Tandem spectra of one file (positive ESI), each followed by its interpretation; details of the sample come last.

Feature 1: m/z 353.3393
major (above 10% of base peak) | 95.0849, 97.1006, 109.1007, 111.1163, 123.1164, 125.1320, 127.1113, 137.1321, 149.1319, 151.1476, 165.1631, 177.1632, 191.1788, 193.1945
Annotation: C23H45O2+; most likely C23H44O2 as [M+H]+. No structure assigned. tR 1466 s.
Fragment ions: 193.1945 C14H25+; 191.1788 C14H23+; 177.1632 C13H21+; 165.1631 C12H21+; 151.1476 C11H19+; 149.1319 C11H17+; 137.1321 C10H17+; 127.1113 C8H15O+; 125.1320 C9H17+; 123.1164 C9H15+; 111.1163 C8H15+; 109.1007 C8H13+; 97.1006 C7H13+; 95.0849 C7H11+

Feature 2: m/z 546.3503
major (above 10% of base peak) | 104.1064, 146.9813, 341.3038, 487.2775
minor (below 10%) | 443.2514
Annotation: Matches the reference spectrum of LPC 18:0: C26H54NO7P, ion [M+Na]+. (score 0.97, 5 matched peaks). tR 1450 s.
Fragment ions: 487.2775 C23H45NaO7P+ (loss of C3H9N); 443.2514 C21H41NaO6P+; 341.3038 C21H41O3+; 146.9813 C2H5NaO4P+; 104.1064 C5H14NO+

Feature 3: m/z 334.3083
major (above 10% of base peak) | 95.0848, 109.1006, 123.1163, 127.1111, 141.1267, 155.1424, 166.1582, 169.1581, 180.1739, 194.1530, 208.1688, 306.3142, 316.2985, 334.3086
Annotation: Ion formula C22H40NO+; adduct and structure open. tR 1530 s.
Fragment ions: 334.3086 C22H40NO+ precursor; 316.2985 C22H38N+ (loss of H2O); 306.3142 C21H40N+ (loss of CO); 208.1688 C13H22NO+; 194.1530 C12H20NO+; 180.1739 C12H22N+; 169.1581 C11H21O+; 166.1582 C11H20N+; 155.1424 C10H19O+; 141.1267 C9H17O+; 127.1111 C8H15O+; 123.1163 C9H15+; 109.1006 C8H13+; 95.0848 C7H11+

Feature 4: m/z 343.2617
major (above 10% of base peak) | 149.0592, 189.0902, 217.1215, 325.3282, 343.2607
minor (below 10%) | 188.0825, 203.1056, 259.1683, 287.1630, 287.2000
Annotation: Precursor ion composition C23H35O2+; no structure assigned. tR 1525 s.
Fragment ions: 343.2607 C23H35O2+ precursor; 287.2000 C19H27O2+ (loss of C4H8); 259.1683 C17H23O2+ (loss of C6H12); 217.1215 C14H17O2+; 203.1056 C13H15O2+; 189.0902 C12H13O2+; 149.0592 C9H9O2+

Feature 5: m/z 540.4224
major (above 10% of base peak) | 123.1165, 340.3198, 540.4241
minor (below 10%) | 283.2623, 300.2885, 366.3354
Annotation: Ion formula C31H58NO6+; adduct and structure open. Class: Fatty Acyls. tR 1510 s.
Fragment ions: 540.4241 C31H58NO6+ precursor; 366.3354 C23H44NO2+; 340.3198 C21H42NO2+; 300.2885 C18H38NO2+; 283.2623 C18H35O2+; 123.1165 C9H15+

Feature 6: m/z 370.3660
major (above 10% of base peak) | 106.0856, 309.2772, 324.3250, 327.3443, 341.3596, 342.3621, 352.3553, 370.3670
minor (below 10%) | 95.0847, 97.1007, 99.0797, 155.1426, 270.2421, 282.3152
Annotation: Ion formula C23H48NO2+; adduct and structure open. tR 1469 s.
Fragment ions: 370.3670 C23H48NO2+ precursor; 352.3553 C23H46NO+ (loss of H2O); 324.3250 C21H42NO+ (loss of C2H6O); 282.3152 C19H40N+ (loss of C4H8O2); 270.2421 C16H32NO2+; 155.1426 C10H19O+; 106.0856 C4H12NO2+; 99.0797 C6H11O+; 97.1007 C7H13+; 95.0847 C7H11+

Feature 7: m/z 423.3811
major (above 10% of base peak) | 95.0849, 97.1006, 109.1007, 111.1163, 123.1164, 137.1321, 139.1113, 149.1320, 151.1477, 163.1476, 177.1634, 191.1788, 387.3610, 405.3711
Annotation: Ion formula C27H51O3+; adduct and structure open. tR 1474 s.
Fragment ions: 405.3711 C27H49O2+ (loss of H2O); 387.3610 C27H47O+ (loss of 2 H2O); 191.1788 C14H23+; 177.1634 C13H21+; 163.1476 C12H19+; 151.1477 C11H19+; 149.1320 C11H17+; 139.1113 C9H15O+; 137.1321 C10H17+; 123.1164 C9H15+; 111.1163 C8H15+; 109.1007 C8H13+; 97.1006 C7H13+; 95.0849 C7H11+

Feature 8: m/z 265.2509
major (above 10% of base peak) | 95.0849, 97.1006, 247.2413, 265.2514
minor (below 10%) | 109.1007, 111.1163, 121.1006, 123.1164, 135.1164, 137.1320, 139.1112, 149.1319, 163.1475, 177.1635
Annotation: Ion formula C18H33O+; adduct and structure open. tR 1481 s.
Fragment ions: 265.2514 C18H33O+ precursor; 247.2413 C18H31+ (loss of H2O); 177.1635 C13H21+ (loss of C5H12O); 163.1475 C12H19+; 149.1319 C11H17+; 139.1112 C9H15O+; 137.1320 C10H17+; 135.1164 C10H15+; 123.1164 C9H15+; 121.1006 C9H13+; 111.1163 C8H15+; 109.1007 C8H13+; 97.1006 C7H13+; 95.0849 C7H11+

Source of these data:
Organism or sample type: Homo sapiens
Mass spectrometer: LTQ Orbitrap Velos
Preparation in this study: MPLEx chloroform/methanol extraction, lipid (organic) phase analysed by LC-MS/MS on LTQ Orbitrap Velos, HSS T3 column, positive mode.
Run details: extract: MPLEx chloroform phase (lipids); method: lipidomics, positive mode, HSS T3 column, LTQ Orbitrap Velos; material: primary human microvascular endothelial cells; time: 48 h; treatment: mock infection
Dataset: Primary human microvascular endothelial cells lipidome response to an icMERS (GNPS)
